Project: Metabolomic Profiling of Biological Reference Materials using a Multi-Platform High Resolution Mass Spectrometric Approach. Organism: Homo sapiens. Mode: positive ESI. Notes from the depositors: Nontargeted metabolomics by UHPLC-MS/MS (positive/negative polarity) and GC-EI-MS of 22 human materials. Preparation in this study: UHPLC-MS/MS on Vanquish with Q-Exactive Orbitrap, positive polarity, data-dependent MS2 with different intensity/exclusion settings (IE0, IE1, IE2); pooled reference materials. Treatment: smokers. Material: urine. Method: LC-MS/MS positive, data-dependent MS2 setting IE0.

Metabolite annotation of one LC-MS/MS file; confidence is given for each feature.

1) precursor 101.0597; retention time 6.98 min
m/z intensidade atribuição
55.055 1000 C4H7+ (loss of CH2O2)
57.034 81 C3H5O+ (loss of C2H4O)
59.049 389 C3H7O+ (loss of C2H2O)
73.065 205 C4H9O+ (loss of CO)
83.049 225 C5H7O+ (loss of H2O)
83.085 521
101.060 237 precursor
Assignment: C5H9O2+; most likely C5H8O2 as [M+H]+. No structure assigned.
Structure candidates for C5H8O2 [M+H]+, most likely first: Methyl methacrylate, C=C(C)C(=O)OC, p=0.26; Tiglic acid, CC=C(C)C(=O)O, p=0.05; not listed, p=0.69

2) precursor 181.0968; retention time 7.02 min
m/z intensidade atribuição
70.065 137 C4H8N+ (loss of C5H5NO2)
84.044 19 C4H6NO+ (loss of C5H7NO)
97.076 7
109.076 15 C6H9N2+ (loss of C3H4O2)
114.055 10 C5H8NO2+ (loss of C4H5N)
125.071 95 C6H9N2O+ (loss of C3H4O)
135.081 9
135.091 51 C8H11N2+ (loss of CH2O2)
149.023 28
153.055 23
153.102 191 C8H13N2O+ (loss of CO)
163.074 10
163.086 17 C9H11N2O+ (loss of H2O)
181.097 1000 precursor
Assignment: The ion is C9H13N2O2+.

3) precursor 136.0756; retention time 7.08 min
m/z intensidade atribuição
80.049 104 C5H6N+ (loss of C3H4O)
91.054 102 C7H7+ (loss of CH3NO)
94.065 140 C6H8N+ (loss of C2H2O)
108.044 40
118.065 1000 C8H8N+ (loss of H2O)
136.076 801 precursor
Assignment: The ion is C8H10NO+. Possibly formed in the source.

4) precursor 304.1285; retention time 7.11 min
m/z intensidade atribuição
107.049 385 C7H7O+ (loss of C8H11N3O3)
110.071 156 C5H8N3+ (loss of C10H10O4)
152.082 162 C7H10N3O+ (loss of C8H8O3)
156.077 91 C6H10N3O2+ (loss of C9H8O2)
180.077 117 C8H10N3O2+ (loss of C7H8O2)
198.087 1000 C8H12N3O3+ (loss of C7H6O)
304.129 259 precursor
Assignment: C15H18N3O4+; most likely C15H17N3O4 as [M+H]+. No structure assigned. Likely class: Carboxylic acids and derivatives.

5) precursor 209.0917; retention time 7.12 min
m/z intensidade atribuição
74.024 158 C2H4NO2+ (loss of C8H9NO)
94.065 1000 C6H8N+ (piece *c1ccccc1N)
99.008 65 C4H3O3+ (loss of C6H10N2)
118.065 63 C8H8N+ (loss of C2H5NO3)
120.044 185 C7H6NO+ (piece *C(=O)c1ccccc1N)
136.076 446 C8H10NO+ (piece *CC(=O)c1ccccc1N)
146.060 445 C9H8NO+ (loss of CH5NO2)
150.055 256 C8H8NO2+ (loss of C2H5NO)
163.087 210 C9H11N2O+ (loss of CH2O2)
164.070 76 C9H10NO2+ (loss of CH3NO)
168.060 148
174.055 261 C10H8NO2+ (loss of H2O + NH3)
192.065 808 C10H10NO3+ (loss of NH3)
209.093 185 precursor
Assignment: [M+H]+, C10H12N2O3, Nc1ccccc1C(=O)CC(N)C(=O)O, Kynurenine [level 2]

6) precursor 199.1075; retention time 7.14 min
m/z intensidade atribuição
61.029 26 C2H5O2+ (loss of C7H10N2O)
109.076 58 C6H9N2+ (loss of C3H6O3)
121.076 273 C7H9N2+ (loss of C2H6O3)
133.076 35 C8H9N2+ (loss of CH6O3)
135.092 136 C8H11N2+ (loss of CH2O2 + H2O)
137.071 50 C7H9N2O+ (loss of C2H6O2)
145.076 24
151.087 41 C8H11N2O+ (loss of CH4O2)
163.086 638 C9H11N2O+ (loss of 2 H2O)
181.097 484 C9H13N2O2+ (loss of H2O)
199.108 1000 precursor
Assignment: C9H15N2O3+; most likely C9H14N2O3 as [M+H]+. No structure assigned. Likely class: Diazines.
Structure candidates for C9H14N2O3 [M+H]+, most likely first: 2-Methyl-3-(2',3',4'-trihydroxybutyl)pyrazine, Cc1nccnc1CC(O)C(O)CO, p=0.26; 4-(6-methylpyrazin-2-yl)butane-1,2,3-triol, Cc1cncc(CC(O)C(O)CO)n1, p=0.22; not listed, p=0.52

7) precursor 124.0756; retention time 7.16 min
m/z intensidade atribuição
56.050 6
64.927 6
68.049 7
69.033 6
81.057 11
81.070 7
82.029 6
96.044 181 C5H6NO+ (loss of C2H4)
96.081 22 C6H10N+ (loss of CO)
101.025 13
106.029 8
112.039 8
119.036 8
124.076 1000 precursor
Assignment: The ion is C7H10NO+.

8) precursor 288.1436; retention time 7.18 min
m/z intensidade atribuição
60.081 144 C3H10N+
85.028 226 C4H5O2+
99.044 27 C5H7O2+ (loss of C8H15NO4)
103.039 45 C4H7O3+ (loss of C9H15NO3)
109.028 98
127.039 328 C6H7O3+ (loss of C7H15NO3)
127.075 27
144.102 26 C7H14NO2+ (loss of C6H8O4)
152.032 11
183.065 27
211.060 86 C10H11O5+ (loss of C3H11NO)
229.070 174 C10H13O6+ (loss of C3H9N)
288.144 1000 precursor
Assignment: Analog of CAR 4:1;O2; mass difference +26.0157, +C2H2. Ion C13H22NO6+, neutral C13H21NO6. Reads as C2H2 more (two carbons and a double bond). The scaffold is a hypothesis.

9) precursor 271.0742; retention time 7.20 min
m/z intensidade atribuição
140.016 601 C6H6NOS+ (loss of C5H9NO3)
166.032 37
182.027 1000 C8H8NO2S+ (loss of C3H7NO2)
208.043 447 C10H10NO2S+ (loss of CH5NO2)
225.069 102 C10H13N2O2S+ (loss of CH2O2)
254.048 89 C11H12NO4S+ (loss of NH3)
271.074 116 precursor
Assignment: The ion is C11H15N2O4S+. Likely class: Carboxylic acids and derivatives.

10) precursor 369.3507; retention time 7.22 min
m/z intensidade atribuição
81.070 90 C6H9+
83.085 82 C6H11+
95.085 145 C7H11+
109.101 200 C8H13+
123.117 99 C9H15+
135.117 188 C10H15+
147.117 364 C11H15+
149.133 86 C11H17+
161.132 294 C12H17+
175.148 128 C13H19+ (loss of C14H26)
189.164 90 C14H21+ (loss of C13H24)
215.179 97 C16H23+ (loss of C11H22)
243.210 93 C18H27+ (loss of C9H18)
369.351 1000 precursor
Assignment: The ion is C27H45+.

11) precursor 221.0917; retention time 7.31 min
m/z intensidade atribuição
122.027 38
130.065 55 C9H8N+ (loss of C2H5NO3)
158.060 119 C10H8NO+ (loss of CH5NO2)
175.087 1000 C10H11N2O+ (loss of CH2O2)
204.066 40
221.092 414 precursor
Assignment: C11H13N2O3+; most likely C11H12N2O3 as [M+H]+. No structure assigned.
Structure candidates for C11H12N2O3 [M+H]+, most likely first: Oxindolylalanine, NC(CC1C(=O)Nc2ccccc21)C(=O)O, p=0.58; O=C(O)C1CC2c3ccccc3NOC2N1, p=0.04; 2-(3-amino-2-oxo-3,4-dihydro-1H-quinolin-4-yl)acetic acid, NC1C(=O)Nc2ccccc2C1CC(=O)O, p=0.04; O=C(O)C1CC2(O)c3ccccc3NC2N1, p=0.03; not listed, p=0.31

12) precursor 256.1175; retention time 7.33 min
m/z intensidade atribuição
60.081 94 C3H10N+ (loss of C9H8O5)
85.028 1000 C4H5O2+ (loss of C8H13NO3)
113.023 37
144.102 43 C7H14NO2+ (loss of C5H4O3)
174.053 34
197.044 257 C9H9O5+ (loss of C3H9N)
256.117 921 precursor
Assignment: The ion is C12H18NO5+.

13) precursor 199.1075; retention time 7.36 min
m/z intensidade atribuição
74.096 185 C4H12N+ (loss of C5H3NO3)
100.076 80 C5H10NO+ (loss of C4H5NO2)
139.087 235 C7H11N2O+ (loss of C2H4O2)
140.071 1000 C7H10NO2+ (loss of C2H5NO)
157.097 796 C7H13N2O2+ (loss of C2H2O)
163.086 38
181.097 66 C9H13N2O2+ (loss of H2O)
199.108 498 precursor
Assignment: C9H15N2O3+; most likely C9H14N2O3 as [M+H]+. No structure assigned.

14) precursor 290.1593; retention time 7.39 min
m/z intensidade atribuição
60.081 124 C3H10N+
85.028 301 C4H5O2+
101.060 41 C5H9O2+ (loss of C8H15NO4)
103.039 34 C4H7O3+ (loss of C9H17NO3)
127.050 10
129.055 178 C6H9O3+ (loss of C7H15NO3)
136.076 12
144.102 23 C7H14NO2+ (loss of C6H10O4)
147.065 21 C6H11O4+ (loss of C7H13NO2)
213.076 73 C10H13O5+ (loss of C3H11NO)
231.086 288 C10H15O6+ (loss of C3H9N)
290.159 1000 precursor
Assignment: acylcarnitine; CAR 6:1;O2; C13H23NO6; [M+H]+. Only the carbons, unsaturation and extra oxygens of the chain are known.

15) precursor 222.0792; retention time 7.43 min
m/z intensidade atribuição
84.044 85 C4H6NO+ (loss of C4H10O3S)
88.039 189 C3H6NO2+ (loss of C5H10O2S)
91.021 175 C3H7OS+ (loss of C5H9NO3)
101.060 808 C5H9O2+ (loss of C3H7NO2S)
117.037 635 C5H9OS+ (loss of C3H7NO3)
130.050 488 C5H8NO3+ (loss of C3H8OS)
162.058 78 C6H12NO2S+ (loss of C2H4O2)
163.042 1000 C6H11O3S+ (loss of C2H5NO)
176.090 249
180.069 430 C6H14NO3S+ (loss of C2H2O)
204.066 99
204.102 117
205.053 285 C8H13O4S+ (loss of NH3)
222.078 435 precursor
Assignment: The ion is C8H16NO4S+.

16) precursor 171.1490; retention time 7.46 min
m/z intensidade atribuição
55.055 56 C4H7+ (loss of C5H12N2O)
72.044 249 C3H6NO+ (loss of C6H13N)
83.049 20
83.085 65 C6H11+ (loss of C3H8N2O)
89.071 540 C3H9N2O+ (loss of C6H10)
111.044 26
115.021 45
115.086 16
125.060 22
143.016 441
153.018 26
153.055 33
171.149 1000 precursor
Assignment: C9H19N2O+; most likely C9H18N2O as [M+H]+. No structure assigned.
Structure candidates for C9H18N2O [M+H]+, most likely first: 3-Cyclohexyl-1,1-dimethylurea, CN(C)C(=O)NC1CCCCC1, p=0.10; not listed, p=0.90

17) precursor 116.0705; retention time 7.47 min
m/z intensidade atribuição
56.965 46
57.935 32
70.065 1000 C4H8N+ (loss of CH2O2)
74.938 265
92.948 176
93.054 38
110.959 33
116.070 318 precursor
Assignment: The ion is C5H10NO2+. Possibly formed in the source.

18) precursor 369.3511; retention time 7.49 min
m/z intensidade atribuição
81.070 116 C6H9+
83.085 77 C6H11+
95.086 106 C7H11+
109.101 205 C8H13+
123.117 77 C9H15+
135.117 195 C10H15+
147.117 291 C11H15+
149.132 95 C11H17+
161.132 275 C12H17+
175.148 143 C13H19+ (loss of C14H26)
203.179 75 C15H23+ (loss of C12H22)
215.179 74 C16H23+ (loss of C11H22)
259.241 75 C19H31+ (loss of C8H14)
369.351 1000 precursor
Assignment: The ion is C27H45+. Likely class: Steroids and steroid derivatives.

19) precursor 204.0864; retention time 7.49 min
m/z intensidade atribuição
60.045 57 C2H6NO+ (loss of C6H8O4)
87.044 111 C4H7O2+ (loss of C4H7NO3)
98.060 51 C5H8NO+ (loss of C3H6O4)
114.055 41 C5H8NO2+ (loss of C3H6O3)
124.076 33
126.055 556 C6H8NO2+ (loss of C2H6O3)
144.066 1000 C6H10NO3+ (loss of C2H4O2)
156.011 45
160.076 39
162.022 40
162.055 106
162.076 90 C6H12NO4+ (loss of C2H2O)
186.075 38
204.085 58 precursor
Assignment: The ion is C8H14NO5+.

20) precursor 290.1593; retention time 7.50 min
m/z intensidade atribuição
60.081 127 C3H10N+
85.028 279 C4H5O2+
101.060 68 C5H9O2+ (loss of C8H15NO4)
103.039 19 C4H7O3+ (loss of C9H17NO3)
129.055 139 C6H9O3+ (loss of C7H15NO3)
144.102 29 C7H14NO2+ (loss of C6H10O4)
147.065 10
185.081 35 C9H13O4+ (loss of C4H11NO2)
213.076 69 C10H13O5+ (loss of C3H11NO)
231.086 325 C10H15O6+ (loss of C3H9N)
290.159 1000 precursor
Assignment: CAR 6:1;O2, C13H23NO6, [M+H]+; acylcarnitine by its class-specific fragments.

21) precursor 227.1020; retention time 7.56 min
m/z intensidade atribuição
70.065 124 C4H8N+ (loss of C6H7NO4)
84.044 262 C4H6NO+ (loss of C6H9NO3)
84.081 58 C5H10N+ (loss of C5H5NO4)
116.071 664 C5H10NO2+ (loss of C5H5NO2)
123.091 69 C7H11N2+ (loss of C3H4O4)
130.086 47 C6H12NO2+ (loss of C4H3NO2)
149.071 142 C8H9N2O+ (loss of C2H6O3)
163.087 139 C9H11N2O+ (loss of CH2O2 + H2O)
167.082 47 C8H11N2O2+ (loss of C2H4O2)
181.097 329 C9H13N2O2+ (loss of CH2O2)
181.114 45
191.082 209 C10H11N2O2+ (loss of 2 H2O)
209.092 490 C10H13N2O3+ (loss of H2O)
227.102 1000 precursor
Assignment: The ion is C10H15N2O4+.

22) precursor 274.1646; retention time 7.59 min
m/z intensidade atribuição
60.081 82 C3H10N+
71.049 367 C4H7O+
85.028 139 C4H5O2+ (loss of C9H19NO3)
113.060 34 C6H9O2+ (loss of C7H15NO3)
131.070 86 C6H11O3+ (loss of C7H13NO2)
144.102 20 C7H14NO2+ (loss of C6H10O3)
173.080 17 C8H13O4+ (loss of C5H11NO)
215.091 160 C10H15O5+ (loss of C3H9N)
274.165 1000 precursor
Assignment: C13H24NO5+; most likely C13H23NO5 as [M+H]+. No structure assigned.

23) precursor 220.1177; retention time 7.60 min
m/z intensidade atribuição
60.045 37
72.044 72 C3H6NO+ (loss of C6H12O4)
85.065 44 C5H9O+ (loss of C4H9NO4)
90.055 1000 C3H8NO2+ (loss of C6H10O3)
98.024 44 C4H4NO2+ (loss of C5H14O3)
103.075 70 C5H11O2+ (piece *C(O)C(C)(C)CO)
116.034 160 C4H6NO3+ (piece *C(=O)NCCC(=O)O)
124.076 64 C7H10NO+ (loss of C2H8O4)
142.087 44 C7H12NO2+ (loss of C2H6O3)
174.113 54 C8H16NO3+ (loss of CH2O2)
184.097 306 C9H14NO3+ (loss of 2 H2O)
202.107 432 C9H16NO4+ (loss of H2O)
202.144 68
220.118 663 precursor
Assignment: Level 2: pantothenic acid | C9H17NO5 | [M+H]+ | CC(C)(CO)C(O)C(=O)NCCC(=O)O Stereochemistry is not determined.

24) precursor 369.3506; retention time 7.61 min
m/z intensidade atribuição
81.070 91 C6H9+
83.085 72 C6H11+
95.085 140 C7H11+
109.101 177 C8H13+
135.117 130 C10H15+
147.117 271 C11H15+
149.133 94 C11H17+
161.132 263 C12H17+
175.148 89 C13H19+ (loss of C14H26)
193.048 88
233.226 84 C17H29+ (loss of C10H16)
243.210 74 C18H27+ (loss of C9H18)
259.242 90 C19H31+ (loss of C8H14)
369.351 1000 precursor
Assignment: The ion is C27H45+. Likely class: Steroids and steroid derivatives.

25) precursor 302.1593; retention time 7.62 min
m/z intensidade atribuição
60.081 106 C3H10N+
71.049 24 C4H7O+
85.028 191 C4H5O2+
113.060 138 C6H9O2+ (loss of C8H15NO4)
123.044 11 C7H7O2+ (loss of C7H17NO4)
141.055 46 C7H9O3+ (loss of C7H15NO3)
144.102 20 C7H14NO2+ (loss of C7H10O4)
148.004 18
159.065 46 C7H11O4+ (loss of C7H13NO2)
197.081 188 C10H13O4+ (loss of C4H11NO2)
225.075 104 C11H13O5+ (loss of C3H11NO)
243.086 164 C11H15O6+ (loss of C3H9N)
302.160 1000 precursor
Assignment: [M+H]+ of CAR 7:2;O2, C14H23NO6 (rule-based lipid annotation). The places of the oxygens and of any double bond are not determined.

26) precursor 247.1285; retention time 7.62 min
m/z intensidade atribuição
70.029 194 C3H4NO+ (loss of C7H15NO4)
74.024 88 C2H4NO2+ (loss of C8H15NO3)
86.096 647 C5H12N+ (loss of C5H7NO5)
88.039 44 C3H6NO2+ (loss of C7H13NO3)
118.032 52
132.102 342 C6H14NO2+ (loss of C4H5NO3)
155.118 110 C8H15N2O+ (loss of C2H4O4)
201.123 1000 C9H17N2O3+ (loss of CH2O2)
247.129 265 precursor
Assignment: C10H19N2O5+; most likely C10H18N2O5 as [M+H]+. No structure assigned.
Structure candidates for C10H18N2O5 [M+H]+, most likely first: beta-Aspartylleucine, CC(C)CC(NC(=O)CC(N)C(=O)O)C(=O)O, p=0.43; Asp-Ile, CCC(C)C(NC(=O)C(N)CC(=O)O)C(=O)O, p=0.03; not listed, p=0.54

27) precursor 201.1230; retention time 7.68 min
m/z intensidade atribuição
60.045 324 C2H6NO+ (loss of C7H11NO2)
86.096 834 C5H12N+ (loss of C4H5NO3)
87.055 91 C3H7N2O+ (loss of C6H10O2)
114.091 60 C6H12NO+ (loss of C3H5NO2)
128.107 154 C7H14NO+ (loss of C2H3NO2)
138.091 36 C8H12NO+ (loss of CH5NO2)
141.102 55 C7H13N2O+ (loss of C2H4O2)
153.102 171 C8H13N2O+ (loss of CH4O2)
155.118 92 C8H15N2O+ (loss of CH2O2)
156.102 129 C8H14NO2+ (loss of CH3NO)
173.128 700 C8H17N2O2+ (loss of CO)
183.113 187 C9H15N2O2+ (loss of H2O)
201.123 1000 precursor
Assignment: The ion is C9H17N2O3+. Possibly formed in the source.

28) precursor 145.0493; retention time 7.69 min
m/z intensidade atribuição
53.039 60 C4H5+ (loss of C2H4O4)
55.018 40
62.929 61
71.049 232 C4H7O+ (loss of C2H2O3)
81.034 131 C5H5O+ (loss of CH2O2 + H2O)
85.028 118 C4H5O2+ (loss of C2H4O2)
97.008 44
99.044 1000 C5H7O2+ (loss of CH2O2)
116.966 37
117.070 59
121.966 429
122.019 909
127.039 347 C6H7O3+ (loss of H2O)
145.049 268 precursor
Assignment: The ion is C6H9O4+.

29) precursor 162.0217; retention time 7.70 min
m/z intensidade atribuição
68.049 65 C4H6N+ (loss of CH2O3S)
73.028 30 C3H5O2+ (loss of C2H3NOS)
74.006 151 C2H4NS+ (loss of C3H4O3)
74.024 167 C2H4NO2+ (loss of C3H4OS)
74.990 32 C2H3OS+ (loss of C3H5NO2)
92.016 69 C2H6NOS+ (loss of C3H2O2)
102.985 32 C3H3O2S+ (loss of C2H5NO)
116.016 754 C4H6NOS+ (loss of CH2O2)
120.011 172 C3H6NO2S+ (loss of C2H2O)
120.995 464 C3H5O3S+ (loss of C2H3N)
162.022 1000 precursor
Assignment: The ion is C5H8NO3S+.

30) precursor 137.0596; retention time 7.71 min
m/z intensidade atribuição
55.018 46 C3H3O+ (loss of C5H6O)
57.070 47
67.054 101 C5H7+ (loss of C3H2O2)
79.054 154 C6H7+ (loss of C2H2O2)
81.034 43 C5H5O+ (loss of C3H4O)
81.070 1000 C6H9+ (loss of C2O2)
91.054 410 C7H7+ (loss of CH2O2)
93.070 112 C7H9+ (loss of CO2)
95.049 66 C6H7O+ (loss of C2H2O)
95.085 328
109.065 997 C7H9O+ (loss of CO)
109.101 39
119.049 238 C8H7O+ (loss of H2O)
137.060 529 precursor
Assignment: The ion is C8H9O2+.

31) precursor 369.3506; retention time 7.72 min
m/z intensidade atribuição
81.070 97 C6H9+
95.085 126 C7H11+
109.101 151 C8H13+
123.117 107 C9H15+
135.117 179 C10H15+
147.117 250 C11H15+
149.132 116 C11H17+
161.132 262 C12H17+
175.148 148 C13H19+ (loss of C14H26)
189.163 72 C14H21+ (loss of C13H24)
193.068 110
243.210 69 C18H27+ (loss of C9H18)
259.242 74 C19H31+ (loss of C8H14)
369.351 1000 precursor
Assignment: The ion is C27H45+.

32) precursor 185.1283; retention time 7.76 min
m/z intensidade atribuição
98.060 35
100.076 65 C5H10NO+ (loss of C4H7NO)
125.107 323 C7H13N2+ (loss of C2H4O2)
126.091 1000 C7H12NO+ (loss of C2H5NO)
143.118 212 C7H15N2O+ (loss of C2H2O)
185.128 408 precursor
Assignment: The ion is C9H17N2O2+.

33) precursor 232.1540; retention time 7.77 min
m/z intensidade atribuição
60.081 144 C3H10N+ (loss of C8H12O4)
85.028 1000 C4H5O2+ (loss of C7H17NO2)
173.081 391 C8H13O4+ (loss of C3H9N)
232.154 973 precursor
Assignment: Level 3: CAR 4:0 | C11H21NO4 | [M+H]+.
